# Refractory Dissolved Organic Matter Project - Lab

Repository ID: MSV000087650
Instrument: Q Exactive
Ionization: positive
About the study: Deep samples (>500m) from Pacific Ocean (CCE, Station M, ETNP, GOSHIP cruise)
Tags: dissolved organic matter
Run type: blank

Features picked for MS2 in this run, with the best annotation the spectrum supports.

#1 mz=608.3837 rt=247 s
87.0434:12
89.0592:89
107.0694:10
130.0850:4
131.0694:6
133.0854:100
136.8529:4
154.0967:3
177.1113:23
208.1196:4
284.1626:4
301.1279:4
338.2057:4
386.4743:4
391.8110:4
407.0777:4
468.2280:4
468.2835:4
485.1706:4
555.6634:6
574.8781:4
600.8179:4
C26H54O14, seen as [M+NH4]+; assigned to HO-PEG13-OH, OCCOCCOCCOCCOCCOCCOCCOCCOCCOCCOCCOCCOCCO. Likely class: Organooxygen compounds.
Peak formulas, by exact mass: m/z 284.1626 C18H22NO2+; m/z 177.1113 C8H17O4+; m/z 133.0854 C6H13O3+; m/z 131.0694 C6H11O3+; m/z 107.0694 C4H11O3+; m/z 89.0592 C4H9O2+; m/z 87.0434 C4H7O2+
Possible structures for C26H54O14 [M+NH4]+ (probability): HO-PEG13-OH, OCCOCCOCCOCCOCCOCCOCCOCCOCCOCCOCCOCCOCCO, p=94%; none of these, p=6%

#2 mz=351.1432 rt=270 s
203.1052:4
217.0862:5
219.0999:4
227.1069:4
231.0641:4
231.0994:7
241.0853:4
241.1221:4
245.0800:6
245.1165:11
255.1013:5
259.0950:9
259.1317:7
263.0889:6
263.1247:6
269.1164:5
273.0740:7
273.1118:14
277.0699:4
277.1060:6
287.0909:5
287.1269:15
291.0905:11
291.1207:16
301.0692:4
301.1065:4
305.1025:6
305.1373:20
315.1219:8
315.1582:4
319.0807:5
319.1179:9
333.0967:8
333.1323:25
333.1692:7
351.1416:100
C18H23O7+; most likely C18H22O7 as [M+H]+. No structure assigned.
Peak formulas, by exact mass: m/z 351.1416 precursor; m/z 333.1323 C18H21O6+; m/z 315.1219 C18H19O5+; m/z 305.1373 C17H21O5+; m/z 301.1065 C17H17O5+; m/z 291.1207 C16H19O5+; m/z 287.1269 C17H19O4+; m/z 287.0909 C16H15O5+; m/z 277.1060 C15H17O5+; m/z 277.0699 C14H13O6+; m/z 273.1118 C16H17O4+; m/z 273.0740 C15H13O5+; m/z 269.1164 C17H17O3+; m/z 259.1317 C16H19O3+; m/z 259.0950 C15H15O4+; m/z 255.1013 C16H15O3+; m/z 245.1165 C15H17O3+; m/z 245.0800 C14H13O4+; m/z 241.1221 C16H17O2+; m/z 241.0853 C15H13O3+; m/z 231.0641 C13H11O4+; m/z 219.0999 C13H15O3+; m/z 203.1052 C13H15O2+

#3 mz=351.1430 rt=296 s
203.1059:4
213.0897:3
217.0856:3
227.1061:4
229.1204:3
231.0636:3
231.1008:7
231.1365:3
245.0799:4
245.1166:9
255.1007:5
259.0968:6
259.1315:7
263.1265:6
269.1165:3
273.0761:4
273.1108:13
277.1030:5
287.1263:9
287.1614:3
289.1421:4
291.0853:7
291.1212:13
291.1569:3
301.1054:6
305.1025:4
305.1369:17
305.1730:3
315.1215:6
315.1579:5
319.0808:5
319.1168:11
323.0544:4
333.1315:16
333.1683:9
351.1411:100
C18H23O7+; most likely C18H22O7 as [M+H]+. No structure assigned.
Peak formulas, by exact mass: m/z 351.1411 precursor; m/z 333.1315 C18H21O6+; m/z 319.1168 C17H19O6+; m/z 315.1215 C18H19O5+; m/z 305.1369 C17H21O5+; m/z 301.1054 C17H17O5+; m/z 291.1212 C16H19O5+; m/z 291.0853 C15H15O6+; m/z 289.1421 C17H21O4+; m/z 287.1263 C17H19O4+; m/z 273.1108 C16H17O4+; m/z 269.1165 C17H17O3+; m/z 263.1265 C15H19O4+; m/z 259.1315 C16H19O3+; m/z 255.1007 C16H15O3+; m/z 245.1166 C15H17O3+; m/z 245.0799 C14H13O4+; m/z 231.1365 C15H19O2+; m/z 231.1008 C14H15O3+; m/z 231.0636 C13H11O4+; m/z 229.1204 C15H17O2+; m/z 227.1061 C15H15O2+; m/z 217.0856 C13H13O3+; m/z 213.0897 C14H13O2+; m/z 203.1059 C13H15O2+

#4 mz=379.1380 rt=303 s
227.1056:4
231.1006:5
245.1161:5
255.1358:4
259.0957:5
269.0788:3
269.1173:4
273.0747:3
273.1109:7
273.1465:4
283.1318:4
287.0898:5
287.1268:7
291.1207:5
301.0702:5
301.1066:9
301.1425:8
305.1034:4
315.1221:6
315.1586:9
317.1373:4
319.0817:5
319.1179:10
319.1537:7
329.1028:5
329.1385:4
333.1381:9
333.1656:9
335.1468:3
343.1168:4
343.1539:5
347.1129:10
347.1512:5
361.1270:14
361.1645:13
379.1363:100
Composition C19H23O8+; not identified further.
Peak formulas, by exact mass: m/z 379.1363 precursor; m/z 361.1270 C19H21O7+; m/z 343.1168 C19H19O6+; m/z 335.1468 C18H23O6+; m/z 317.1373 C18H21O5+; m/z 315.1221 C18H19O5+; m/z 301.1425 C18H21O4+; m/z 301.1066 C17H17O5+; m/z 301.0702 C16H13O6+; m/z 291.1207 C16H19O5+; m/z 287.1268 C17H19O4+; m/z 287.0898 C16H15O5+; m/z 283.1318 C18H19O3+; m/z 273.1465 C17H21O3+; m/z 273.1109 C16H17O4+; m/z 273.0747 C15H13O5+; m/z 269.0788 C16H13O4+; m/z 259.0957 C15H15O4+; m/z 245.1161 C15H17O3+; m/z 231.1006 C14H15O3+; m/z 227.1056 C15H15O2+

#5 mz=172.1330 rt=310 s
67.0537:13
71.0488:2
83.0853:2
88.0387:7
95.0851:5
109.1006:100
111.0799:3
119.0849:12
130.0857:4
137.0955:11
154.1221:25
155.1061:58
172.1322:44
Composition C9H18NO2+; not identified further.
Peak formulas, by exact mass: m/z 172.1322 precursor; m/z 155.1061 C9H15O2+; m/z 154.1221 C9H16NO+; m/z 137.0955 C9H13O+; m/z 119.0849 C9H11+; m/z 109.1006 C8H13+; m/z 95.0851 C7H11+; m/z 88.0387 C3H6NO2+; m/z 67.0537 C5H7+

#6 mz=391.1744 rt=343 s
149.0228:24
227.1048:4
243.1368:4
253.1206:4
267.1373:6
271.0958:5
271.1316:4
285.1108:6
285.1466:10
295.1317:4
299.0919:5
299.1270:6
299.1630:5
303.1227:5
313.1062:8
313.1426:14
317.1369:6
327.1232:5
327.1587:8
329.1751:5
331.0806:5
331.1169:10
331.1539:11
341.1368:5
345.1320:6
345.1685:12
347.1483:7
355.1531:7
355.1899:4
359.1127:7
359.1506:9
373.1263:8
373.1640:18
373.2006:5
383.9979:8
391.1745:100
Composition C21H27O7+; not identified further.
Peak formulas, by exact mass: m/z 391.1745 precursor; m/z 373.1640 C21H25O6+; m/z 355.1531 C21H23O5+; m/z 347.1483 C19H23O6+; m/z 345.1685 C20H25O5+; m/z 345.1320 C19H21O6+; m/z 341.1368 C20H21O5+; m/z 331.1169 C18H19O6+; m/z 327.1587 C20H23O4+; m/z 317.1369 C18H21O5+; m/z 313.1426 C19H21O4+; m/z 313.1062 C18H17O5+; m/z 299.1630 C19H23O3+; m/z 299.1270 C18H19O4+; m/z 295.1317 C19H19O3+; m/z 285.1466 C18H21O3+; m/z 285.1108 C17H17O4+; m/z 271.1316 C17H19O3+; m/z 271.0958 C16H15O4+; m/z 267.1373 C18H19O2+; m/z 253.1206 C17H17O2+; m/z 243.1368 C16H19O2+; m/z 227.1048 C15H15O2+; m/z 149.0228 C8H5O3+

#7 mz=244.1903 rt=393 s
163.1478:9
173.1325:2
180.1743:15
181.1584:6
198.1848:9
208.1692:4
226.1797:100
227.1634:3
C13H26NO3+; most likely C13H25NO3 as [M+H]+. No structure assigned. Likely class: Fatty Acyls.
Peak formulas, by exact mass: m/z 226.1797 C13H24NO2+; m/z 198.1848 C12H24NO+; m/z 181.1584 C12H21O+; m/z 180.1743 C12H22N+; m/z 163.1478 C12H19+
Possible structures for C13H25NO3 [M+H]+ (probability): 13-amino-13-oxotridecanoic acid, NC(=O)CCCCCCCCCCCC(=O)O (in silico), p=21%; none of these, p=79%

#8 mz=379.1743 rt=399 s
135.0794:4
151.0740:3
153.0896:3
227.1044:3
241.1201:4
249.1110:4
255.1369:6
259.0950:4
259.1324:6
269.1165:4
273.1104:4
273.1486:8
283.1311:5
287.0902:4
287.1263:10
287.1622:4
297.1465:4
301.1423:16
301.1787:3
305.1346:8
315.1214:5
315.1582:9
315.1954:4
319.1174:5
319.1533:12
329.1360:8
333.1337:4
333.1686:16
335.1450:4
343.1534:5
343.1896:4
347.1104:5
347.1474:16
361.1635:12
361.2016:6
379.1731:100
C20H27O7+; most likely C20H26O7 as [M+H]+. No structure assigned.
Peak formulas, by exact mass: m/z 379.1731 precursor; m/z 361.1635 C20H25O6+; m/z 347.1474 C19H23O6+; m/z 343.1534 C20H23O5+; m/z 333.1686 C19H25O5+; m/z 329.1360 C19H21O5+; m/z 319.1533 C18H23O5+; m/z 315.1582 C19H23O4+; m/z 315.1214 C18H19O5+; m/z 301.1787 C19H25O3+; m/z 301.1423 C18H21O4+; m/z 297.1465 C19H21O3+; m/z 287.1622 C18H23O3+; m/z 287.1263 C17H19O4+; m/z 283.1311 C18H19O3+; m/z 273.1104 C16H17O4+; m/z 269.1165 C17H17O3+; m/z 259.1324 C16H19O3+; m/z 259.0950 C15H15O4+; m/z 255.1369 C17H19O2+; m/z 249.1110 C14H17O4+; m/z 153.0896 C9H13O2+; m/z 151.0740 C9H11O2+; m/z 135.0794 C9H11O+
